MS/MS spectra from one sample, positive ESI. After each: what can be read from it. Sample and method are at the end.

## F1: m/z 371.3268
strong (>30%): 268.263 [C17H34NO+]
medium (5-30%): 57.070 [C4H9+] 71.086 [C5H11+] 85.101 [C6H13+]
weak (<5%): 58.065 95.086 [C7H11+] 102.012 105.920 206.851 279.059
Interpretation: Myristamidopropyl betaine, C21H43N2O3, [M]+, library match (level 2). SMILES CCCCCCCCCCCCCC(=O)NCCC[N+](C)(C)CC(=O)O Branching and double-bond position are not determined by this spectrum. RT = 405 s

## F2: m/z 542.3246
strong (>30%): 86.096 [C5H12N+] 104.107 [C5H14NO+] 184.073 [C5H15NO4P+] 542.326 [precursor]
medium (5-30%): 60.081 [C3H10N+] 71.073 125.000 [C2H6O4P+] 322.048 444.994 524.307
weak (<5%): 60.961 113.982 [C3NO4+] 142.910
Interpretation: lysophosphatidylcholine; LPC 20:5; C28H48NO7P; [M+H]+. The chain is known only by its carbons and double bonds. RT = 418 s

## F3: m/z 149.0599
strong (>30%): 65.039 [C5H5+] 105.034 [C7H5O+] 121.028 [C7H5O2+] 149.060 [precursor]
medium (5-30%): 121.039
Interpretation: C9H9O2+; most likely C9H8O2 as [M+H]+. No structure assigned. (p = 0.96). RT = 421 s.
Chance of each structure for C9H8O2 [M+H]+: Vinyl benzoate, C=COC(=O)c1ccccc1 0.35; 2H-1,5-benzodioxepine, C1=COc2ccccc2OC1 0.15; 6,7-didehydro-3,4-dihydro-2H-benzo[b][1,4]dioxepine, c1ccc2c(c#1)OCCCO2 0.10; other 0.40

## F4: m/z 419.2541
strong (>30%): 71.086 [C5H11+] 120.081 [C8H10N+] 142.159 [C9H20N+] 149.023 [C8H5O3+] 200.071 [C12H10NO2+] 212.164 [C12H22NO2+] 304.227 [C19H30NO2+] 359.233 [C21H31N2O3+] 419.254 [precursor]
medium (5-30%): 55.054 [C4H7+] 57.070 [C4H9+] 69.070 [C5H9+] 83.086 [C6H11+] 84.044 [C4H6NO+] 85.101 [C6H13+] 103.054 [C8H7+] 121.065 [C8H9O+] 131.049 [C9H7O+] 152.143 [C10H18N+] 172.075 [C11H10NO+] 180.102 [C10H14NO2+] 182.060 [C12H8NO+] 194.154 [C12H20NO+] 244.205 [C17H26N+] 260.091 [C14H14NO4+] 299.212 [C19H27N2O+] 341.219 401.243 [C23H33N2O4+]
Interpretation: Composition C23H35N2O5+; not identified further. Class: Carboxylic acids and derivatives. (p = 0.99). RT = 424 s.
Chance of each structure for C23H34N2O5 [M+H]+: COC(=O)C(Cc1ccccc1)NC(=O)C(CC(=O)O)NCC(C)CCC=C(C)C (in silico) 0.04; COC(=O)C(Cc1ccccc1)NC(=O)C(CC(=O)O)NCCCC1CCCCC1 0.04; CCCCCCCCC=NC(CC(=O)O)C(=O)NC(Cc1ccccc1)C(=O)OC (in silico) 0.03; other 0.89

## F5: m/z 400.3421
strong (>30%): 85.028 [C4H5O2+] 400.342 [precursor]
medium (5-30%): 60.081 [C3H10N+]
weak (<5%): 57.034 57.070 71.086 83.049 99.095 133.061 144.102 313.121 341.271
Interpretation: Composition C23H46NO4+; not identified further. Class: Fatty Acyls. (p = 1.00). RT = 425 s

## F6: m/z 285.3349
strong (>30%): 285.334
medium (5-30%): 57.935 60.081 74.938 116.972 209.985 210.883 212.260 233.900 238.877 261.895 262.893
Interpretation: No confident match or formula. RT = 429 s

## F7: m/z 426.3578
strong (>30%): 85.028 [C4H5O2+] 426.357 [precursor]
medium (5-30%): 60.081 [C3H10N+]
weak (<5%): 55.054 57.034 57.070 71.085 83.085 104.972 113.029 121.101 135.117 136.893 144.102 [C7H14NO2+] 236.890 257.734 281.824 367.284
Interpretation: Composition C25H48NO4+; not identified further. Class: Fatty Acyls. (p = 1.00). RT = 432 s

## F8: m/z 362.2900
strong (>30%): 67.054 [C5H7+] 81.070 [C6H9+] 95.086 [C7H11+] 327.253 [C19H35O4+]
medium (5-30%): 55.055 [C4H7+] 57.070 [C4H9+] 69.070 [C5H9+] 71.086 [C5H11+] 83.086 [C6H11+] 97.101 [C7H13+] 109.101 [C8H13+] 111.117 [C8H15+] 123.117 [C9H15+] 135.117 [C10H15+] 137.132 [C10H17+] 161.134 207.211 217.195 [C16H25+] 235.206 [C16H27O+] 253.215
weak (<5%): 79.054 [C6H7+] 121.101 [C9H13+] 133.101 [C10H13+] 151.113 164.906 203.026 229.179 [C13H25O3+]
Interpretation: C19H40NO5+; most likely C19H36O5 as [M+NH4]+. No structure assigned. (p = 0.98). RT = 442 s

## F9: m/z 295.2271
strong (>30%): 67.054 [C5H7+] 71.086 [C5H11+] 79.054 [C6H7+] 81.070 [C6H9+] 93.070 [C7H9+] 95.086 [C7H11+] 135.117 [C10H15+] 179.143 [C12H19O+] 277.217 [C18H29O2+]
medium (5-30%): 55.055 [C4H7+] 69.070 [C5H9+] 81.034 83.049 [C5H7O+] 83.085 [C6H11+] 91.054 [C7H7+] 95.049 [C6H7O+] 97.065 [C6H9O+] 99.081 [C6H11O+] 105.070 [C8H9+] 107.086 [C8H11+] 109.101 [C8H13+] 119.086 [C9H11+] 121.101 [C9H13+] 133.101 [C10H13+] 149.133 [C11H17+] 151.112 [C10H15O+] 159.117 [C12H15+] 161.133 [C12H17+]
Interpretation: Lipid FA 18:3;O (C18H30O3, [M+H]+), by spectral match. Class: fatty acid. RT = 446 s

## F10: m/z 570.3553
strong (>30%): 86.096 [C5H12N+] 104.107 [C5H14NO+] 184.073 [C5H15NO4P+] 570.355 [precursor]
medium (5-30%): 60.081 [C3H10N+] 71.073 125.000 [C2H6O4P+] 552.343 [C30H51NO6P+]
weak (<5%): 67.974 84.071 105.070 [C8H9+] 114.899 385.268 455.838 495.439
Interpretation: lysophosphatidylcholine; LPC 22:5; C30H52NO7P; [M+H]+. RT = 447 s

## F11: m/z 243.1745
strong (>30%): 135.081 [C9H11O+] 173.096 [C12H13O+] 243.174 [precursor]
medium (5-30%): 80.933 81.070 [C6H9+] 187.112 [C13H15O+] 201.128 [C14H17O+]
Interpretation: Composition C17H23O+; not identified further. (p = 1.00). RT = 453 s

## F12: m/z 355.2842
strong (>30%): 57.070 [C4H9+] 67.054 [C5H7+] 69.070 [C5H9+] 81.070 [C6H9+] 83.085 [C6H11+] 85.101 [C6H13+] 95.086 [C7H11+] 97.101 [C7H13+] 113.096 [C7H13O+] 299.258 355.284 [precursor]
medium (5-30%): 55.055 [C4H7+] 57.034 [C3H5O+] 71.086 [C5H11+] 79.054 [C6H7+] 93.070 [C7H9+] 107.086 [C8H11+] 109.101 [C8H13+] 111.117 [C8H15+] 123.117 [C9H15+] 125.132 133.101 135.117 [C10H15+] 181.159 [C12H21O+] 245.225 253.253 263.236 [C18H31O+] 281.247 [C18H33O2+]
Interpretation: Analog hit: MG 18:1 | [M+H-H2O]+ | delta +15.9949 | +O. Ion formula C21H39O4+. Probably an extra oxygen (hydroxylated or oxidized form); the site is not known. Treat the relationship as a lead only. RT = 459 s

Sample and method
Organism: Homo sapiens
Acquired on: Q Exactive
Sample: treatment: after Trikafta; clinical group: cystic fibrosis
Data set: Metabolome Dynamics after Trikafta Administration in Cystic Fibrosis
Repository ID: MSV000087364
